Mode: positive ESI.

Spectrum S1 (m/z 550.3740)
picco 79.054 int. 4 C6H7+
picco 81.070 int. 3 C6H9+
picco 91.054 int. 5 C7H7+
picco 93.070 int. 4 C7H9+
picco 95.086 int. 3 C7H11+
picco 104.107 int. 17 C5H14NO+
picco 105.070 int. 3 C8H9+
picco 107.086 int. 2 C8H11+
picco 117.070 int. 2 C9H9+
picco 119.086 int. 3 C9H11+
picco 121.101 int. 1 C9H13+
picco 131.086 int. 3 C10H11+
picco 132.102 int. 3 C6H14NO2+
picco 133.101 int. 1 C10H13+
picco 145.101 int. 2 C11H13+
picco 192.123 int. 12 C8H18NO4+
picco 248.149 int. 2 C11H22NO5+
picco 550.374 int. 100 precursor
Annotation: Tentative composition C31H52NO7+. Retention 9.7 min.

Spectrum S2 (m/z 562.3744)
picco 79.054 int. 7 C6H7+
picco 81.070 int. 8 C6H9+
picco 91.054 int. 7 C7H7+
picco 93.070 int. 9 C7H9+
picco 95.049 int. 8 C6H7O+
picco 95.086 int. 9 C7H11+
picco 104.107 int. 86 C5H14NO+
picco 105.070 int. 7 C8H9+
picco 107.086 int. 9 C8H11+
picco 119.086 int. 8 C9H11+
picco 121.101 int. 9 C9H13+
picco 123.081 int. 7 C8H11O+
picco 131.086 int. 7 C10H11+
picco 132.102 int. 18 C6H14NO2+
picco 133.102 int. 9 C10H13+
picco 135.080 int. 7 C9H11O+
picco 145.101 int. 8 C11H13+
picco 562.375 int. 100 precursor
Annotation: Tentative composition C32H52NO7+. Retention 9.7 min.

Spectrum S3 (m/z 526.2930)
picco 79.055 int. 27 C6H7+
picco 81.070 int. 23 C6H9+
picco 91.054 int. 32 C7H7+
picco 93.070 int. 31 C7H9+
picco 95.086 int. 18 C7H11+
picco 98.984 int. 16 H4O4P+
picco 105.070 int. 25 C8H9+
picco 107.086 int. 17 C8H11+
picco 117.070 int. 16 C9H9+
picco 119.086 int. 20 C9H11+
picco 121.101 int. 13 C9H13+
picco 129.070 int. 11 C10H9+
picco 131.086 int. 22 C10H11+
picco 133.101 int. 15 C10H13+
picco 145.101 int. 16 C11H13+
picco 157.101 int. 11 C12H13+
picco 354.280 int. 13 C24H36NO+
picco 385.274 int. 100 C25H37O3+
Annotation: Lipid: LPE 22:6 (C27H44NO7P, [M+H]+). Retention 9.8 min.

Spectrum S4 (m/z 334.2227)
picco 83.049 int. 15 C5H7O+
picco 83.086 int. 6 C6H11+
picco 97.065 int. 8 C6H9O+
picco 97.101 int. 30 C7H13+
picco 101.060 int. 12 C5H9O2+
picco 111.044 int. 100 C6H7O2+
picco 115.075 int. 60 C6H11O2+
picco 125.096 int. 51 C8H13O+
picco 129.055 int. 39 C6H9O3+
picco 143.070 int. 77 C7H11O3+
picco 147.065 int. 10 C6H11O4+
picco 157.123 int. 45 C9H17O2+
picco 161.081 int. 71 C7H13O4+
picco 175.133 int. 4 C9H19O3+
picco 253.144 int. 11 C14H21O4+ (C2H11NO2 lost)
picco 267.160 int. 13 C15H23O4+ (CH9NO2 lost)
picco 285.172 int. 4
picco 303.181 int. 27 C15H27O6+ (CH5N lost)
Annotation: Composition C16H32NO6+; not identified further. Likely class: Fatty Acyls. Retention 9.8 min.

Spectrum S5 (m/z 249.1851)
picco 95.086 int. 9 C7H11+
picco 107.086 int. 10 C8H11+
picco 119.086 int. 11 C9H11+
picco 121.101 int. 11 C9H13+
picco 133.101 int. 13 C10H13+
picco 147.080 int. 10 C10H11O+
picco 147.117 int. 15 C11H15+
picco 157.101 int. 10
picco 163.148 int. 13 C12H19+ (C4H6O2 lost)
picco 171.117 int. 15 C13H15+ (C3H10O2 lost)
picco 175.112 int. 11 C12H15O+ (C4H10O lost)
picco 189.128 int. 27 C13H17O+ (C3H8O lost)
picco 189.164 int. 10 C14H21+ (C2H4O2 lost)
picco 203.180 int. 11 C15H23+ (CH2O2 lost)
picco 213.164 int. 26 C16H21+ (2 H2O lost)
picco 217.123 int. 22
picco 231.174 int. 22 C16H23O+ (H2O lost)
picco 249.185 int. 100 precursor
Annotation: Composition C16H25O2+; not identified further. Retention 9.8 min.

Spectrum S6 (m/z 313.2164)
picco 81.070 int. 30 C6H9+
picco 91.054 int. 30 C7H7+
picco 93.070 int. 30 C7H9+
picco 95.086 int. 79 C7H11+
picco 105.070 int. 32 C8H9+
picco 117.070 int. 34 C9H9+
picco 129.070 int. 68 C10H9+
picco 143.086 int. 47 C11H11+
picco 155.086 int. 31 C12H11+
picco 157.101 int. 53 C12H13+
picco 169.101 int. 34 C13H13+
picco 171.117 int. 39 C13H15+
picco 183.117 int. 29 C14H15+
picco 185.133 int. 26 C14H17+
picco 197.133 int. 32 C15H17+
picco 239.179 int. 29 C18H23+ (C3H6O2 lost)
picco 281.190 int. 35 C20H25O+ (CH4O lost)
picco 313.216 int. 100 precursor
Annotation: Composition C21H29O2+; not identified further. Retention 9.8 min.

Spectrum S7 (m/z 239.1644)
picco 81.070 int. 40 C6H9+
picco 83.086 int. 29 C6H11+
picco 91.054 int. 33 C7H7+
picco 93.070 int. 45 C7H9+
picco 95.086 int. 74 C7H11+
picco 107.086 int. 26 C8H11+
picco 109.101 int. 48 C8H13+
picco 119.086 int. 78 C9H11+
picco 121.101 int. 26 C9H13+
picco 123.081 int. 36 C8H11O+
picco 133.101 int. 48 C10H13+
picco 137.096 int. 41 C9H13O+
picco 147.117 int. 29 C11H15+ (C3H8O3 lost)
picco 161.133 int. 25 C12H17+ (C2H6O3 lost)
picco 175.148 int. 100 C13H19+ (CH2O2 + H2O lost)
picco 185.133 int. 27 C14H17+ (3 H2O lost)
picco 193.159 int. 29 C13H21O+ (CH2O2 lost)
picco 203.143 int. 26 C14H19O+ (2 H2O lost)
Annotation: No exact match. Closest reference: Brassylic acid, O=C(O)CCCCCCCCCCCC(=O)O ([M+H-H2O]+ 227.1642), shifted by +12.0000 (+C). Ion formula C14H23O3+. The scaffold is a hypothesis. Retention 9.9 min.

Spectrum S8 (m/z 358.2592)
picco 81.070 int. 8 C6H9+
picco 93.070 int. 7 C7H9+
picco 95.086 int. 11 C7H11+
picco 107.086 int. 7 C8H11+
picco 109.101 int. 10 C8H13+
picco 119.086 int. 7 C9H11+
picco 121.101 int. 7 C9H13+
picco 133.101 int. 8 C10H13+
picco 175.112 int. 8 C12H15O+
picco 245.190 int. 11 C17H25O+
picco 249.148 int. 8
picco 255.175 int. 7 C18H23O+
picco 263.201 int. 44 C17H27O2+ (C2H9NO3 lost)
picco 273.185 int. 20 C18H25O2+ (CH11NO3 lost)
picco 281.212 int. 9 C17H29O3+ (C2H7NO2 lost)
picco 291.196 int. 100 C18H27O3+ (CH9NO2 lost)
picco 309.206 int. 56 C18H29O4+ (CH7NO lost)
picco 323.186 int. 7
Annotation: Likely formula C19H32O5 ([M+NH4]+, ion C19H36NO5+). Retention 9.9 min.

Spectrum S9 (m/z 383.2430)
picco 79.055 int. 20 C6H7+
picco 81.070 int. 13 C6H9+
picco 91.054 int. 9 C7H7+
picco 93.070 int. 29 C7H9+
picco 95.086 int. 15 C7H11+
picco 105.070 int. 20 C8H9+
picco 107.086 int. 100 C8H11+
picco 109.101 int. 11 C8H13+
picco 111.044 int. 9 C6H7O2+
picco 113.060 int. 9 C6H9O2+
picco 119.086 int. 9 C9H11+
picco 121.101 int. 42 C9H13+
picco 131.086 int. 15 C10H11+
picco 133.101 int. 12 C10H13+
picco 139.112 int. 14 C9H15O+
picco 145.101 int. 9 C11H13+
picco 149.096 int. 100 C10H13O+
picco 167.107 int. 31 C10H15O2+
Annotation: Composition C21H35O6+; not identified further. Retention 10.0 min.

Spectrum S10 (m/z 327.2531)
picco 81.070 int. 61 C6H9+
picco 85.101 int. 76 C6H13+
picco 93.070 int. 41 C7H9+
picco 95.086 int. 98 C7H11+
picco 107.086 int. 42 C8H11+
picco 109.101 int. 39 C8H13+
picco 113.096 int. 81 C7H13O+
picco 121.101 int. 85 C9H13+
picco 133.101 int. 37 C10H13+
picco 139.112 int. 46 C9H15O+
picco 147.117 int. 44 C11H15+
picco 149.096 int. 42 C10H13O+
picco 209.117 int. 37
picco 210.121 int. 56
picco 211.124 int. 84
picco 239.118 int. 64
picco 277.216 int. 100 C18H29O2+ (CH6O2 lost)
picco 309.243 int. 81 C19H33O3+ (H2O lost)
Annotation: Likely formula C19H34O4 ([M+H]+, ion C19H35O4+). Likely class: Fatty Acyls. Retention 10.0 min.

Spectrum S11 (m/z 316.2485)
picco 81.070 int. 7 C6H9+
picco 85.065 int. 5 C5H9O+
picco 95.086 int. 11 C7H11+
picco 107.086 int. 6 C8H11+
picco 109.101 int. 8 C8H13+
picco 119.086 int. 3
picco 121.101 int. 6 C9H13+
picco 133.101 int. 4 C10H13+
picco 147.117 int. 5 C11H15+
picco 149.132 int. 3
picco 203.180 int. 9 C15H23+
picco 207.138 int. 8
picco 231.175 int. 4 C16H23O+ (CH11NO3 lost)
picco 239.164 int. 7 C14H23O3+ (C3H11NO lost)
picco 239.201 int. 38 C15H27O2+ (C2H7NO2 lost)
picco 249.185 int. 13 C16H25O2+ (CH9NO2 lost)
picco 267.196 int. 100 C16H27O3+ (CH7NO lost)
picco 281.212 int. 6 C17H29O3+ (H2O + NH3 lost)
Annotation: Composition C17H34NO4+; not identified further. Retention 10.0 min.

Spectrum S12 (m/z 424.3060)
picco 79.055 int. 57 C6H7+
picco 81.070 int. 67 C6H9+
picco 91.054 int. 83 C7H7+
picco 93.070 int. 75 C7H9+
picco 105.070 int. 63 C8H9+
picco 117.070 int. 86 C9H9+
picco 119.086 int. 82 C9H11+
picco 129.070 int. 74 C10H9+
picco 131.086 int. 100 C10H11+
picco 141.070 int. 62 C11H9+
picco 143.086 int. 75 C11H11+
picco 145.101 int. 71 C11H13+
picco 157.101 int. 58 C12H13+
picco 169.101 int. 90 C13H13+
picco 171.117 int. 55 C13H15+
picco 183.117 int. 58 C14H15+
picco 185.133 int. 56 C14H17+
picco 209.133 int. 57 C16H17+
Annotation: Likely formula C24H38O5 ([M+NH4]+, ion C24H42NO5+). Retention 10.0 min.

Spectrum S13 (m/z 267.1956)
picco 81.070 int. 37 C6H9+
picco 93.070 int. 30 C7H9+
picco 95.049 int. 30 C6H7O+
picco 95.086 int. 40 C7H11+
picco 101.060 int. 32 C5H9O2+
picco 107.086 int. 29 C8H11+
picco 109.101 int. 29 C8H13+
picco 121.101 int. 29 C9H13+
picco 133.101 int. 43 C10H13+
picco 189.164 int. 44 C14H21+ (C2H6O3 lost)
picco 193.122 int. 68 C12H17O2+ (C4H10O lost)
picco 207.138 int. 34 C13H19O2+ (C3H8O lost)
picco 207.174 int. 31 C14H23O+ (C2H4O2 lost)
picco 235.134 int. 32
picco 235.170 int. 99 C15H23O2+ (CH4O lost)
picco 239.201 int. 26 C15H27O2+ (CO lost)
picco 249.185 int. 79 C16H25O2+ (H2O lost)
picco 267.197 int. 100 precursor
Annotation: Composition C16H27O3+; not identified further. Co-elutes with S11, which gives this ion as a fragment: possibly formed in the source. Retention 10.1 min.

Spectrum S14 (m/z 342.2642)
picco 81.070 int. 19 C6H9+
picco 93.070 int. 18 C7H9+
picco 95.086 int. 27 C7H11+
picco 107.086 int. 19 C8H11+
picco 109.101 int. 24 C8H13+
picco 119.086 int. 16 C9H11+
picco 121.101 int. 22 C9H13+
picco 133.101 int. 24 C10H13+
picco 141.127 int. 20 C9H17O+
picco 145.101 int. 17 C11H13+
picco 169.122 int. 23 C10H17O2+
picco 279.196 int. 39 C17H27O3+ (C2H9NO lost)
picco 279.232 int. 20 C18H31O2+ (CH5NO2 lost)
picco 289.216 int. 69 C19H29O2+ (2 H2O + NH3 lost)
picco 293.174 int. 19
picco 293.211 int. 17 C18H29O3+ (CH7NO lost)
picco 307.227 int. 100 C19H31O3+ (H2O + NH3 lost)
picco 325.237 int. 30 C19H33O4+ (NH3 lost)
Annotation: Composition C19H36NO4+; not identified further. Retention 10.1 min.

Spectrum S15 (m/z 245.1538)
picco 81.070 int. 5 C6H9+
picco 109.065 int. 7 C7H9O+
picco 121.065 int. 9 C8H9O+
picco 137.096 int. 14 C9H13O+
picco 143.086 int. 9 C11H11+
picco 149.096 int. 24 C10H13O+ (C6H8O lost)
picco 157.101 int. 9 C12H13+ (C4H8O2 lost)
picco 161.096 int. 9 C11H13O+ (C5H8O lost)
picco 170.109 int. 6 C13H14+•
picco 171.117 int. 11 C13H15+ (C3H6O2 lost)
picco 185.133 int. 32 C14H17+ (C2H4O2 lost)
picco 187.112 int. 6 C13H15O+ (C3H6O lost)
picco 189.091 int. 5 C12H13O2+ (C4H8 lost)
picco 199.148 int. 7 C15H19+ (CH2O2 lost)
picco 203.107 int. 5 C13H15O2+ (C3H6 lost)
picco 203.143 int. 5 C14H19O+ (C2H2O lost)
picco 227.144 int. 19 C16H19O+ (H2O lost)
picco 245.154 int. 100 precursor
Annotation: Composition C16H21O2+; not identified further. Retention 10.1 min.

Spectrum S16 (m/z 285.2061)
picco 81.070 int. 13 C6H9+
picco 93.070 int. 18 C7H9+
picco 95.086 int. 16 C7H11+
picco 97.101 int. 10 C7H13+
picco 107.086 int. 12 C8H11+
picco 109.101 int. 12 C8H13+
picco 119.086 int. 14 C9H11+
picco 121.101 int. 18 C9H13+
picco 133.101 int. 29 C10H13+
picco 137.096 int. 12 C9H13O+
picco 151.112 int. 10 C10H15O+
picco 189.164 int. 44 C14H21+ (C2H8O4 lost)
picco 199.148 int. 13 C15H19+ (CH10O4 lost)
picco 207.174 int. 23 C14H23O+ (C2H6O3 lost)
picco 217.159 int. 12 C15H21O+ (CH8O3 lost)
picco 235.169 int. 49 C15H23O2+ (CH6O2 lost)
picco 253.180 int. 21 C15H25O3+ (CH4O lost)
picco 271.191 int. 100 C15H27O4+ (CH2 lost)
Annotation: Composition C16H29O4+; not identified further. Retention 10.1 min.

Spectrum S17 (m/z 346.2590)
picco 81.070 int. 26 C6H9+
picco 95.086 int. 30 C7H11+
picco 109.101 int. 24 C8H13+
picco 113.060 int. 65 C6H9O2+
picco 121.101 int. 21 C9H13+
picco 135.117 int. 26 C10H15+
picco 139.075 int. 29 C8H11O2+
picco 141.091 int. 33 C8H13O2+
picco 145.101 int. 12 C11H13+
picco 153.091 int. 21 C9H13O2+
picco 201.164 int. 75 C15H21+
picco 203.180 int. 12 C15H23+
picco 219.175 int. 74 C15H23O+
picco 221.190 int. 12 C15H25O+
picco 247.169 int. 14 C16H23O2+ (C2H13NO3 lost)
picco 251.201 int. 100 C16H27O2+ (C2H9NO3 lost)
picco 265.180 int. 29 C16H25O3+ (C2H11NO2 lost)
picco 297.207 int. 21 C17H29O4+ (CH7NO lost)
Annotation: Composition C18H36NO5+; not identified further. Retention 10.2 min.

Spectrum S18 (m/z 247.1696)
picco 85.101 int. 5 C6H13+
picco 89.060 int. 13
picco 105.070 int. 4 C8H9+
picco 107.070 int. 9
picco 117.070 int. 5 C9H9+
picco 119.086 int. 7 C9H11+
picco 124.087 int. 41
picco 131.086 int. 10 C10H11+
picco 133.101 int. 4 C10H13+
picco 145.101 int. 44 C11H13+
picco 159.117 int. 39 C12H15+ (C4H8O2 lost)
picco 163.112 int. 7 C11H15O+ (C5H8O lost)
picco 173.133 int. 6 C13H17+ (C3H6O2 lost)
picco 191.107 int. 22 C12H15O2+ (C4H8 lost)
picco 201.164 int. 38 C15H21+ (CH2O2 lost)
picco 205.123 int. 11 C13H17O2+ (C3H6 lost)
picco 219.175 int. 9 C15H23O+ (CO lost)
picco 247.170 int. 100 precursor
Annotation: Composition C16H23O2+; not identified further. Retention 10.2 min.

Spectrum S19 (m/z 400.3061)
picco 89.060 int. 36
picco 93.070 int. 6 C7H9+
picco 95.049 int. 2
picco 121.065 int. 55 C8H9O+
picco 133.086 int. 19
picco 147.081 int. 6 C10H11O+
picco 165.091 int. 39 C10H13O2+
picco 177.113 int. 5
picco 183.102 int. 3
picco 209.117 int. 10 C12H17O3+
picco 227.128 int. 2
picco 233.190 int. 5
picco 271.154 int. 100 C14H23O5+
picco 277.217 int. 5
picco 305.247 int. 2
picco 315.231 int. 2
picco 333.243 int. 6 C21H33O3+ (CH9NO2 lost)
picco 383.280 int. 11 C22H39O5+ (NH3 lost)
Annotation: Composition C22H42NO5+; not identified further. Likely class: Benzene and substituted derivatives. Retention 10.3 min.

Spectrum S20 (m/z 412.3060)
picco 81.070 int. 46 C6H9+
picco 91.054 int. 52 C7H7+
picco 93.070 int. 55 C7H9+
picco 95.086 int. 46 C7H11+
picco 105.070 int. 47 C8H9+
picco 107.086 int. 48 C8H11+
picco 117.070 int. 60 C9H9+
picco 119.086 int. 47 C9H11+
picco 131.086 int. 63 C10H11+
picco 133.101 int. 49 C10H13+
picco 145.101 int. 70 C11H13+
picco 157.101 int. 73 C12H13+
picco 159.117 int. 73 C12H15+
picco 169.101 int. 47 C13H13+
picco 183.117 int. 86 C14H15+
picco 187.112 int. 47 C13H15O+
picco 201.128 int. 100 C14H17O+
picco 317.212 int. 45 C20H29O3+ (C3H13NO2 lost)
Annotation: Composition C23H42NO5+; not identified further. Retention 10.4 min.

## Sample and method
Source given for the study: Ocean Environmental Samples
Instrument: Q Exactive
Run details: method: Q Exactive LC-MS
Study: 220420 PlumesBlooms EnvMetabOrbi
